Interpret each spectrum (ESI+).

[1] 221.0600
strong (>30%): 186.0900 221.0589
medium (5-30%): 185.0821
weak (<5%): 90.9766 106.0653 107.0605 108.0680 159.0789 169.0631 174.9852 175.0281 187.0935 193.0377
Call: Ion C10H10ClN4+, likely [M+H]+ of C10H9ClN4; structure open. Estimated probability 0.97. tR 2.5 min.
Ranked candidates for C10H9ClN4 [M+H]+: 4-N-(6-chloropyridazin-3-yl)benzene-1,4-diamine, Nc1ccc(Nc2ccc(Cl)nn2)cc1 16% | 4-N-(5-chloropyrimidin-2-yl)benzene-1,4-diamine, Nc1ccc(Nc2ncc(Cl)cn2)cc1 4% | Nc1ccc(Nc2nccc(Cl)n2)cc1 (in silico) 3% | none of these 77%

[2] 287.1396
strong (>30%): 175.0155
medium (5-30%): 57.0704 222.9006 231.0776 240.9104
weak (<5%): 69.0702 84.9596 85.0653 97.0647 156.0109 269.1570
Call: Ion C14H24O4P+, likely [M+H]+ of C14H23O4P; structure open. Estimated probability 0.98. tR 3.8 min.
Ranked candidates for C14H23O4P [M+H]+: (2,4-ditert-butylphenyl) dihydrogen phosphate, CC(C)(C)c1ccc(OP(=O)(O)O)c(C(C)(C)C)c1 30% | (3,5-ditert-butylphenyl) dihydrogen phosphate, CC(C)(C)c1cc(OP(=O)(O)O)cc(C(C)(C)C)c1 20% | none of these 50%

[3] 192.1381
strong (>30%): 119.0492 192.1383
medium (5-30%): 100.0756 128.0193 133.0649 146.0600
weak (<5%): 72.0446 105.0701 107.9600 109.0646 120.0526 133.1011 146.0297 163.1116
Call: Composition C12H18NO+; not identified further. Estimated probability 1.00. tR 3.8 min.

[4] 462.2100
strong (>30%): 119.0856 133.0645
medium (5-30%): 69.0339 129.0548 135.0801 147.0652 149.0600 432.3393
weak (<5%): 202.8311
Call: Ion C24H32NO8+, likely [M+NH4]+ of C24H28O8; structure open. Estimated probability 0.96. tR 4.0 min.

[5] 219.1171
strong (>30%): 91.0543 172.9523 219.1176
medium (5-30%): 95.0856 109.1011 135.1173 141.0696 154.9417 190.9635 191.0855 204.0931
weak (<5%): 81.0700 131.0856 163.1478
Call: Composition C17H15+; not identified further. Another ion of the same compound would help confirm this. Estimated probability 0.91. tR 4.5 min.

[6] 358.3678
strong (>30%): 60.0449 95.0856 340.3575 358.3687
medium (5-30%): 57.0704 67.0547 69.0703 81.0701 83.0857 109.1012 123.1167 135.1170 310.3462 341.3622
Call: Ion C22H48NO2+, likely [M+H]+ of C22H47NO2; structure open. Estimated probability 0.96. tR 5.3 min.

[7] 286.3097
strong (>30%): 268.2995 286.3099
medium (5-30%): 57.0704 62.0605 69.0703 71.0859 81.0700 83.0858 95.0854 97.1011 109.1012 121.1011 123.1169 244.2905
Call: Composition C18H40NO+; not identified further. Estimated probability 0.98. tR 5.3 min.

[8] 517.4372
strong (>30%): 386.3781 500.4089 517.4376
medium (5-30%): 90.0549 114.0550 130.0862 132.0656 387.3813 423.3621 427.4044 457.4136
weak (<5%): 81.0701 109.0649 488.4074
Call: Tentative composition C32H57N2O3+. Estimated probability 0.59. tR 5.4 min.

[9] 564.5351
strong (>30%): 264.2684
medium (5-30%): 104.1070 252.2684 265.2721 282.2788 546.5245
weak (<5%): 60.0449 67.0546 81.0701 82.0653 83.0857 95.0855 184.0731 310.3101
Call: Level 3: Cer 18:1;O2/18:1 | C36H69NO3 | [M+H]+. tR 5.6 min.

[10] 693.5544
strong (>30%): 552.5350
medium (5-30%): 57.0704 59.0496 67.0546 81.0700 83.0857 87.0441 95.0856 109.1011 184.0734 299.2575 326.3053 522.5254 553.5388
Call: Composition C37H78N2O7P+; not identified further. Class: Organic phosphoric acids and derivatives. Estimated probability 0.97. tR 5.6 min.

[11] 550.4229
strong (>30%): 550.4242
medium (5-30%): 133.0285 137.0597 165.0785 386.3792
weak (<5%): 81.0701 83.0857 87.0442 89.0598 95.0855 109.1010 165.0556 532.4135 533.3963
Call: Ion C36H56NO3+, likely [M+H]+ of C36H55NO3; structure open. Estimated probability 0.94. tR 5.8 min.

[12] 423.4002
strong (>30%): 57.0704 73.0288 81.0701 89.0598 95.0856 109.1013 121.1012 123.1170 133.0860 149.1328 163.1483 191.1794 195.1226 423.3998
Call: Composition C31H51+; not identified further. Estimated probability 0.92. tR 5.9 min.

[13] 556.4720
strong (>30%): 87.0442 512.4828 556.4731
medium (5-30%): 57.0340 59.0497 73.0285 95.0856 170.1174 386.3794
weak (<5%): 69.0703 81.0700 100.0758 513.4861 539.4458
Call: The ion is best explained as C36H62NO3+. tR 6.0 min.

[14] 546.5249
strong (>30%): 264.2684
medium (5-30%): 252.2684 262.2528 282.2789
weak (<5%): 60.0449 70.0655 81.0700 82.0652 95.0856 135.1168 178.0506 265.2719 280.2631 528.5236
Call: ceramide; Cer 18:1;O2/18:1; C36H69NO3; [M+H-H2O]+. tR 6.0 min.

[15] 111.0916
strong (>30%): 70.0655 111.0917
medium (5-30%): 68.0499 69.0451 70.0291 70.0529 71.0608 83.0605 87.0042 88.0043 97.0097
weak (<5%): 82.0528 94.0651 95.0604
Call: Composition C6H11N2+; not identified further. Estimated probability 1.00. tR 6.0 min.

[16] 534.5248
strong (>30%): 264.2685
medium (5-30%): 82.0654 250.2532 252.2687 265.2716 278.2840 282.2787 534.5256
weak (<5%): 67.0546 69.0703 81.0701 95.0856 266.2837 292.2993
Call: ceramide; Cer 18:1;O2/17:0; C35H69NO3; [M+H-H2O]+. tR 6.1 min.

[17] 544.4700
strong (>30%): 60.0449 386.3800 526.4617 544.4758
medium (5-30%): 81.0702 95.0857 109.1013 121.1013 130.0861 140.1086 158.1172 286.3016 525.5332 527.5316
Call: Formula only (level 4): C35H61NO3, [M+H]+. tR 6.2 min.

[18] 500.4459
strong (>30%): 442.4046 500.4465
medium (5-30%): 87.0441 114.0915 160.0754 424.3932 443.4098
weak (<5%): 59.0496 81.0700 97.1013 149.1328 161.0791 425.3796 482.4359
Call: Ion C33H58NO2+, likely [M+H]+ of C33H57NO2; structure open. Estimated probability 0.81. tR 6.2 min.

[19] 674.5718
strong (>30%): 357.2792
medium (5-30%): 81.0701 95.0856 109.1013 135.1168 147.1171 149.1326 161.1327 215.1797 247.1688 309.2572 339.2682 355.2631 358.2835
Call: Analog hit: *OC1CCC2(C)C(CCC3C2CC(=O)C2(C)C(C(C)CCC(=O)O)CCC32)C1 with * = one 18:1 acyl chain | [M+NH4]+ | delta +2.0157 | +H2. (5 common, 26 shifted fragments) Ion C42H76NO5+, neutral C42H72O5. The link is tentative. tR 6.3 min.

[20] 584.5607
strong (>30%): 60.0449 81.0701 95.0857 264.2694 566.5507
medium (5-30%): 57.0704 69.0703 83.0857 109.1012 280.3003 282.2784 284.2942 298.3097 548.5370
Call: Ion C36H74NO4+, likely [M+H]+ of C36H73NO4; structure open. Estimated probability 0.96. tR 6.3 min.

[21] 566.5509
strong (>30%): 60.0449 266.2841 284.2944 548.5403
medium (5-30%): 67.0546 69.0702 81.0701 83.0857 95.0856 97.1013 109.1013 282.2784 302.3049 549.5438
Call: Ion C36H72NO3+, likely [M+H]+ of C36H71NO3; structure open. Class: Sphingolipids. Estimated probability 0.99. tR 6.4 min.

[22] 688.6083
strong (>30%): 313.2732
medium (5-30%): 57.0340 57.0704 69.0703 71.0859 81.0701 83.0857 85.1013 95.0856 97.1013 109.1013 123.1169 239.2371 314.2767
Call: Ion C40H82NO7+, likely [M+NH4]+ of C40H78O7; structure open. Estimated probability 0.91. tR 6.4 min.
Ranked candidates for C40H78O7 [M+NH4]+: CCCCCCCCCCCCCCCCCC(=O)OCC(O)COCC(O)COC(=O)CCCCCCCCCCCCCCC (in silico) 6% | CCCCCCCCCCCCCCCCCC(=O)OCC(COC(=O)CCCCCCCCCCCCCCC)OCC(O)CO 4% | CCCCCCCCCCCCCCCCCC(=O)OCC(CO)OC(CO)COC(=O)CCCCCCCCCCCCCCC 4% | none of these 86%

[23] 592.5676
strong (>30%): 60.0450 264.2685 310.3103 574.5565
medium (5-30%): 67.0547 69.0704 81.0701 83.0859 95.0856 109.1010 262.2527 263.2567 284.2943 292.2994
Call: ceramide; Cer 38:2;O2; C38H73NO3; [M+H]+. Sum composition; the individual chains are not resolved. tR 6.5 min.

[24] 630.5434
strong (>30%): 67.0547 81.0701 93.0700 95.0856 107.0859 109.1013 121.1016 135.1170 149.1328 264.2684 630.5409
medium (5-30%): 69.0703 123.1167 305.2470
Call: Composition C40H72NO4+; not identified further. Estimated probability 0.91. tR 6.5 min.

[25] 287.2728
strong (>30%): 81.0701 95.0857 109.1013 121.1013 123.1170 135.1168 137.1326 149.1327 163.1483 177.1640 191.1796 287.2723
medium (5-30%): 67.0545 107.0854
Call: Composition C21H35+; not identified further. Estimated probability 1.00. tR 6.6 min.

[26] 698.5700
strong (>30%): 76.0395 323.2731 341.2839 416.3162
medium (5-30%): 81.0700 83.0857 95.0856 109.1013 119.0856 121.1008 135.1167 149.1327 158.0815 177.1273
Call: Ion C44H76NO5+, likely [M+H]+ of C44H75NO5; structure open. Estimated probability 0.94. tR 6.6 min.
Ranked candidates for C44H75NO5 [M+H]+: CCCCCCCCC=CCCCCCCCC(=O)OC1CCC2(C)C(CCC3C2CCC2(C)C(C(C)CCC(=O)NCC(=O)O)CCC32)C1 50% | none of these 50%

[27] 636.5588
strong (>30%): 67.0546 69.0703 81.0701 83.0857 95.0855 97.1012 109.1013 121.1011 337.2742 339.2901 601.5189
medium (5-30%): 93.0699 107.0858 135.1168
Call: Head-group and chain ions give diacylglycerol: DG 18:1_18:2, C39H70O5, [M+NH4]+. tR 6.6 min.

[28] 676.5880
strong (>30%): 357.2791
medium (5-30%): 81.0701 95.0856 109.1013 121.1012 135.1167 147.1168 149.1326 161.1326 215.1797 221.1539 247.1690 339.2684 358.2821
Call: Ion C42H78NO5+, likely [M+NH4]+ of C42H74O5; structure open. Estimated probability 0.95. tR 6.6 min.
Ranked candidates for C42H74O5 [M+NH4]+: CCCCCCCCCCCCCCCCCC(=O)OC1CCC2(C)C(C1)CC(O)C1C2CCC2(C)C(C(C)CCC(=O)O)CCC12 (in silico) 7% | CCCCCCCCCCCCCCCCCC(=O)OC1CCC2(C)C(CCC3C2CC(O)C2(C)C(C(C)CCC(=O)O)CCC32)C1 4% | CCCCCCCCCCCCCCCC(=O)OC1CCC2(C)C(CCC3C2CC(O)C2(C)C(C(C)CCC(=O)OCC)CCC32)C1 (in silico) 3% | none of these 86%

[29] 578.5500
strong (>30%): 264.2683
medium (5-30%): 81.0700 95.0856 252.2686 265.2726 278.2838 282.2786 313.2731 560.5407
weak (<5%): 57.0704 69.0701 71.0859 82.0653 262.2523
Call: Cer 18:1;O2/19:1, C37H71NO3, [M+H]+; ceramide by its class-specific fragments. tR 6.6 min.

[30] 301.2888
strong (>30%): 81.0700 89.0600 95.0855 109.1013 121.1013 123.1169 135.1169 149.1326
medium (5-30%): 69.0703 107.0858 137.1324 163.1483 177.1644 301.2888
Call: Composition C22H37+; not identified further. Estimated probability 1.00. tR 6.7 min.

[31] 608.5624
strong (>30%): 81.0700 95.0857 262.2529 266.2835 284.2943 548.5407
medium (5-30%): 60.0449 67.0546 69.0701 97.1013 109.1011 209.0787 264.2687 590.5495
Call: Ion C38H74NO4+, likely [M+H]+ of C38H73NO4; structure open. Estimated probability 0.73. tR 6.8 min.

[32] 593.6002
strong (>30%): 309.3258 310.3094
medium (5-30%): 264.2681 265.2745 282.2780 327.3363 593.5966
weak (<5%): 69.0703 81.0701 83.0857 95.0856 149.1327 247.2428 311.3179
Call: Ion C38H77N2O2+, likely [M+H]+ of C38H76N2O2; structure open. Estimated probability 0.95. tR 6.9 min.
Ranked candidates for C38H76N2O2 [M+H]+: CCCCCCCCCCCCCCCCCC(=O)NCCNC(=O)CCCCCCCCCCCCCCCCC 43% | N-(2-aminoethyl)-N-octadecanoyloctadecanamide, CCCCCCCCCCCCCCCCCC(=O)N(CCN)C(=O)CCCCCCCCCCCCCCCCC 12% | none of these 45%

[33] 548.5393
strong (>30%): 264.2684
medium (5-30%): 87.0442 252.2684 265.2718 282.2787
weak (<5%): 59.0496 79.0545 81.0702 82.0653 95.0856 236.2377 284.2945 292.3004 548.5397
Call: Lipid: Cer 18:1;O2/18:0 (C36H71NO3, [M+H-H2O]+). tR 7.0 min.

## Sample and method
Mass spectrometer: Q Exactive
Sample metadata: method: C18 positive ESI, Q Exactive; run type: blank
Project: Amerindians UrbanizationGradient
Accession: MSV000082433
